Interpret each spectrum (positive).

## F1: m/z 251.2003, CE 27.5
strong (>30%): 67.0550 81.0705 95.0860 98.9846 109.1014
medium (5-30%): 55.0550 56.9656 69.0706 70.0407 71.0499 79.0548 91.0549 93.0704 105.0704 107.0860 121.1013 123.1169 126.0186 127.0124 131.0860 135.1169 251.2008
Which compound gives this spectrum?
Composition C16H27O2+; not identified further. Estimated probability 1.00.
Fragment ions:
- 55.0550 C4H7+
- 67.0550 C5H7+
- 69.0706 C5H9+
- 71.0499 C4H7O+
- 79.0548 C6H7+
- 81.0705 C6H9+
- 91.0549 C7H7+
- 93.0704 C7H9+
- 95.0860 C7H11+
- 105.0704 C8H9+
- 107.0860 C8H11+
- 109.1014 C8H13+
- 121.1013 C9H13+
- 123.1169 C9H15+
- 131.0860 C10H11+
- 135.1169 C10H15+
- 251.2008 C16H27O2+ (precursor)

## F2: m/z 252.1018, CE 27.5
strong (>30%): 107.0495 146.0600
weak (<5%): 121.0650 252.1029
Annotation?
Ion formula probably C16H14NO2+. Estimated probability 0.84.
Fragment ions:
- 107.0495 C7H7O+
- 146.0600 C9H8NO+
- 252.1029 C16H14NO2+ (precursor)

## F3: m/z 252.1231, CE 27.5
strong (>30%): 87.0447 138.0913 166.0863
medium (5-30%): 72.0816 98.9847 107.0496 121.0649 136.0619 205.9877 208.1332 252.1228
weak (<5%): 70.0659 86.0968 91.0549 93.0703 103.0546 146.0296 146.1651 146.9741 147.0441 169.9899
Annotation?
Composition C13H18NO4+; not identified further. Estimated probability 1.00.
Fragment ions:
- 72.0816 C4H10N+
- 87.0447 C4H7O2+
- 107.0496 C7H7O+
- 121.0649 C8H9O+
- 138.0913 C8H12NO+
- 166.0863 C9H12NO2+
- 208.1332 C12H18NO2+
- 252.1228 C13H18NO4+ (precursor)

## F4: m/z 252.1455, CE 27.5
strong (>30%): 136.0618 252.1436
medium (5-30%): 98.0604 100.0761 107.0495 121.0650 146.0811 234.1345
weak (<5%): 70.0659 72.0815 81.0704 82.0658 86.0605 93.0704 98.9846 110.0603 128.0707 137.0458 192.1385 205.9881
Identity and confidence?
Likely formula C11H17N5O2 ([M+H]+, ion C11H18N5O2+). Class: Imidazopyrimidines. Estimated probability 0.82.
Fragment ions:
- 70.0659 C4H8N+
- 98.0604 C5H8NO+
- 100.0761 C5H10NO+
- 107.0495 C7H7O+
- 121.0650 C8H9O+
- 136.0618 C5H6N5+
- 252.1436 C11H18N5O2+ (precursor)

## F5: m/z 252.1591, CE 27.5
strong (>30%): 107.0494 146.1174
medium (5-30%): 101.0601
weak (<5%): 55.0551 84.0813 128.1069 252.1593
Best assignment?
Likely formula C14H21NO3 ([M+H]+, ion C14H22NO3+). Estimated probability 0.80.
Fragment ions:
- 101.0601 C5H9O2+
- 107.0494 C7H7O+
- 146.1174 C7H16NO2+
- 252.1593 C14H22NO3+ (precursor)

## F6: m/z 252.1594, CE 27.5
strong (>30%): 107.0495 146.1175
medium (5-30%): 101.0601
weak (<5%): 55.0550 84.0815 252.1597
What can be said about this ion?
Likely formula C14H21NO3 ([M+H]+, ion C14H22NO3+). Estimated probability 0.80.
Fragment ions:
- 101.0601 C5H9O2+
- 107.0495 C7H7O+
- 146.1175 C7H16NO2+
- 252.1597 C14H22NO3+ (precursor)

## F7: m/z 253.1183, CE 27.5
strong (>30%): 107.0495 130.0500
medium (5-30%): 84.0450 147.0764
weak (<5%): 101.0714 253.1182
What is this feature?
Likely formula C12H16N2O4 ([M+H]+, ion C12H17N2O4+). Class: Carboxylic acids and derivatives. Estimated probability 0.99.
Chance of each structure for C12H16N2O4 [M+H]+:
- NC(CCC(=O)NCc1ccc(O)cc1)C(=O)O (42%)
- NC(CCC(=O)NCc1ccccc1O)C(=O)O (7%)
- none of these (51%)
Fragment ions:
- 84.0450 C4H6NO+
- 107.0495 C7H7O+
- 130.0500 C5H8NO3+
- 147.0764 C5H11N2O3+
- 253.1182 C12H17N2O4+ (precursor)

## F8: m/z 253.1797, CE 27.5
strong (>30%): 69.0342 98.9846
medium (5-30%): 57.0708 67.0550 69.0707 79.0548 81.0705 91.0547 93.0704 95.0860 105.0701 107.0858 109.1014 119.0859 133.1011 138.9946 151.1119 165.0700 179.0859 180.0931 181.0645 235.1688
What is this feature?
Composition C15H25O3+; not identified further. Estimated probability 1.00.
Fragment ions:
- 57.0708 C4H9+
- 67.0550 C5H7+
- 69.0342 C4H5O+
- 69.0707 C5H9+
- 79.0548 C6H7+
- 81.0705 C6H9+
- 91.0547 C7H7+
- 93.0704 C7H9+
- 95.0860 C7H11+
- 105.0701 C8H9+
- 107.0858 C8H11+
- 109.1014 C8H13+
- 119.0859 C9H11+
- 133.1011 C10H13+
- 151.1119 C10H15O+

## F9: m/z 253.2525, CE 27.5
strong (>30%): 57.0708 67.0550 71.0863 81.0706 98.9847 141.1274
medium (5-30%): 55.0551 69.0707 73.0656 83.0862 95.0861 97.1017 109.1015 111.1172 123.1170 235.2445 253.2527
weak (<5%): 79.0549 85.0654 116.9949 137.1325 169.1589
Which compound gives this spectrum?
Composition C17H33O+; not identified further. Class: Fatty Acyls. Estimated probability 1.00.
Fragment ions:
- 55.0551 C4H7+
- 57.0708 C4H9+
- 67.0550 C5H7+
- 69.0707 C5H9+
- 71.0863 C5H11+
- 73.0656 C4H9O+
- 81.0706 C6H9+
- 83.0862 C6H11+
- 95.0861 C7H11+
- 97.1017 C7H13+
- 109.1015 C8H13+
- 111.1172 C8H15+
- 123.1170 C9H15+
- 137.1325 C10H17+
- 141.1274 C9H17O+
- 253.2527 C17H33O+ (precursor)

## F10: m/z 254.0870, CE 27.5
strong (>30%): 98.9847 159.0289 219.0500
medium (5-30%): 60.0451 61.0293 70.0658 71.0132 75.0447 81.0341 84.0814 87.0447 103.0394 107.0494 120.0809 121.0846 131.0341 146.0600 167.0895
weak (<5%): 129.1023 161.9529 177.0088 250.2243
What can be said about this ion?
Likely formula C8H12O8 ([M+NH4]+, ion C8H16NO8+). Estimated probability 0.90.
Chance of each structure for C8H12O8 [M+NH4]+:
- COC(=O)C(O)C(O)(C(=O)OC)C(=O)OC (in silico) (13%)
- COC(=O)C(O)C(O)(CC(=O)O)C(=O)OC (9%)
- none of these (78%)
Fragment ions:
- 61.0293 C2H5O2+
- 71.0132 C3H3O2+
- 75.0447 C3H7O2+
- 81.0341 C5H5O+
- 87.0447 C4H7O2+
- 103.0394 C4H7O3+
- 107.0494 C7H7O+
- 131.0341 C5H7O4+
- 159.0289 C6H7O5+
- 219.0500 C8H11O7+

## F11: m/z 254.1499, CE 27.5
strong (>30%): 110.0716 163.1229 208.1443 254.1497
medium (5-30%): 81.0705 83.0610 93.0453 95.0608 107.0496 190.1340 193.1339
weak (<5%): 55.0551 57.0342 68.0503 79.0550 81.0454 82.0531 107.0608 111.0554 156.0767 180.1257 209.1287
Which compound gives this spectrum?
Likely formula C12H19N3O3 ([M+H]+, ion C12H20N3O3+). Estimated probability 0.98.
Fragment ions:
- 79.0550 C6H7+
- 81.0705 C6H9+
- 83.0610 C4H7N2+
- 93.0453 C5H5N2+
- 95.0608 C5H7N2+
- 107.0496 C7H7O+
- 110.0716 C5H8N3+
- 163.1229 C10H15N2+
- 190.1340 C11H16N3+
- 193.1339 C11H17N2O+
- 208.1443 C11H18N3O+
- 254.1497 C12H20N3O3+ (precursor)

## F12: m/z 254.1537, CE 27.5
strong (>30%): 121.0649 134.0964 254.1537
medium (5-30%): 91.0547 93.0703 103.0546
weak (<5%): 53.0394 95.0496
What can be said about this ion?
Composition C17H20NO+; not identified further. Estimated probability 0.99.
Fragment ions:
- 91.0547 C7H7+
- 93.0703 C7H9+
- 95.0496 C6H7O+
- 103.0546 C8H7+
- 121.0649 C8H9O+
- 134.0964 C9H12N+
- 254.1537 C17H20NO+ (precursor)

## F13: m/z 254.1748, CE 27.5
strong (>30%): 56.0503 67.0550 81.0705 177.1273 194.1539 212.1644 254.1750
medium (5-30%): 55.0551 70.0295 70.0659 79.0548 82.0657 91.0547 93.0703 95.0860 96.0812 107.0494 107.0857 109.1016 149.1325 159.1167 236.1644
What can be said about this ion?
Composition C14H24NO3+; not identified further. Estimated probability 0.99.
Fragment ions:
- 55.0551 C4H7+
- 56.0503 C3H6N+
- 67.0550 C5H7+
- 70.0295 C3H4NO+
- 70.0659 C4H8N+
- 79.0548 C6H7+
- 81.0705 C6H9+
- 82.0657 C5H8N+
- 91.0547 C7H7+
- 93.0703 C7H9+
- 95.0860 C7H11+
- 96.0812 C6H10N+
- 107.0494 C7H7O+
- 107.0857 C8H11+
- 109.1016 C8H13+
- 149.1325 C11H17+
- 159.1167 C12H15+
- 177.1273 C12H17O+
- 194.1539 C12H20NO+
- 212.1644 C12H22NO2+
- 236.1644 C14H22NO2+
- 254.1750 C14H24NO3+ (precursor)

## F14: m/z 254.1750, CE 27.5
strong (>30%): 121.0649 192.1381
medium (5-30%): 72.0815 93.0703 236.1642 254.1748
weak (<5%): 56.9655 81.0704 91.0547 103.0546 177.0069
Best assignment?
Likely formula C14H23NO3 ([M+H]+, ion C14H24NO3+). Class: Phenols. Estimated probability 0.99.
Fragment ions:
- 72.0815 C4H10N+
- 93.0703 C7H9+
- 121.0649 C8H9O+
- 192.1381 C12H18NO+
- 236.1642 C14H22NO2+
- 254.1748 C14H24NO3+ (precursor)

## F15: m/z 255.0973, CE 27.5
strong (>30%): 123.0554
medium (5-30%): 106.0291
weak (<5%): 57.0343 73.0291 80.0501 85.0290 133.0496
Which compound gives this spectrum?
[M]+, C11H15N2O5, NC(=O)c1ccc[n+](C2OC(CO)C(O)C2O)c1, Nicotinamide riboside [level 2] No standard was run, so an isomer is possible.
Fragment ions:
- 57.0343 C3H5O+
- 73.0291 C3H5O2+
- 80.0501 C5H6N+
- 85.0290 C4H5O2+
- 106.0291 C6H4NO+
- 123.0554 C6H7N2O+

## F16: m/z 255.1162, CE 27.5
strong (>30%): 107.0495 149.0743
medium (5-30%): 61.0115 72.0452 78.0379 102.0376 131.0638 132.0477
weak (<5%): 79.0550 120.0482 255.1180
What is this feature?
Likely formula C12H18N2O2S ([M+H]+, ion C12H19N2O2S+). Estimated probability 0.93.
Fragment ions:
- 61.0115 C2H5S+
- 72.0452 C3H6NO+
- 78.0379 C2H8NS+
- 102.0376 C4H8NS+
- 107.0495 C7H7O+
- 131.0638 C5H11N2S+
- 132.0477 C5H10NOS+
- 149.0743 C5H13N2OS+
- 255.1180 C12H19N2O2S+ (precursor)

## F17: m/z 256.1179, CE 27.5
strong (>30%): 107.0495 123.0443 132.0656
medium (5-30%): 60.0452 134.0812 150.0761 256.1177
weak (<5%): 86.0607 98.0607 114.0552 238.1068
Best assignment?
Composition C12H18NO5+; not identified further. Estimated probability 0.94.
Fragment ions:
- 60.0452 C2H6NO+
- 107.0495 C7H7O+
- 123.0443 C7H7O2+
- 132.0656 C5H10NO3+
- 134.0812 C5H12NO3+
- 150.0761 C5H12NO4+
- 256.1177 C12H18NO5+ (precursor)

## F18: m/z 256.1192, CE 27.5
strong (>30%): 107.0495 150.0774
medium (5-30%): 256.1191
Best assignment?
Likely formula C13H13N5O ([M+H]+, ion C13H14N5O+). Estimated probability 0.89.
Fragment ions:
- 107.0495 C7H7O+
- 150.0774 C6H8N5+
- 256.1191 C13H14N5O+ (precursor)

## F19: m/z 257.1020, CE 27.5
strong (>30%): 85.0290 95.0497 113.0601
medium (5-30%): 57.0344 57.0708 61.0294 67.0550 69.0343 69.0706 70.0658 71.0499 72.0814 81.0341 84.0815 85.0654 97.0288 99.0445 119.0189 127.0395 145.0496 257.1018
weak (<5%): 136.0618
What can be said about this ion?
Composition C12H17O6+; not identified further. Estimated probability 0.98.
Fragment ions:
- 57.0344 C3H5O+
- 57.0708 C4H9+
- 61.0294 C2H5O2+
- 67.0550 C5H7+
- 69.0343 C4H5O+
- 69.0706 C5H9+
- 71.0499 C4H7O+
- 81.0341 C5H5O+
- 85.0290 C4H5O2+
- 85.0654 C5H9O+
- 95.0497 C6H7O+
- 97.0288 C5H5O2+
- 99.0445 C5H7O2+
- 113.0601 C6H9O2+
- 127.0395 C6H7O3+
- 145.0496 C6H9O4+
- 257.1018 C12H17O6+ (precursor)

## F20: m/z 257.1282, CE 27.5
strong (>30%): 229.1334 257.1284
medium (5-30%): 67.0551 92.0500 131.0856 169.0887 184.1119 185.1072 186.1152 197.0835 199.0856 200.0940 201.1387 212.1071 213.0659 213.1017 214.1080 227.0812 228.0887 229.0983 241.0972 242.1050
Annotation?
Composition C15H17N2O2+; not identified further. Estimated probability 1.00.
Fragment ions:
- 67.0551 C5H7+
- 92.0500 C6H6N+
- 131.0856 C10H11+
- 184.1119 C13H14N+
- 185.1072 C12H13N2+
- 186.1152 C12H14N2+•
- 197.0835 C13H11NO+•
- 200.0940 C12H12N2O+•
- 201.1387 C13H17N2+
- 212.1071 C14H14NO+
- 213.0659 C12H9N2O2+
- 227.0812 C13H11N2O2+
- 229.0983 C13H13N2O2+
- 229.1334 C14H17N2O+
- 241.0972 C14H13N2O2+
- 242.1050 C14H14N2O2+•
- 257.1284 C15H17N2O2+ (precursor)

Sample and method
Organism listed for the study: Cucurbita moschata
MS platform: Q Exactive
Data set: Reference metabolome of Cucurbita moschata, several tissues, redundant spectra removed
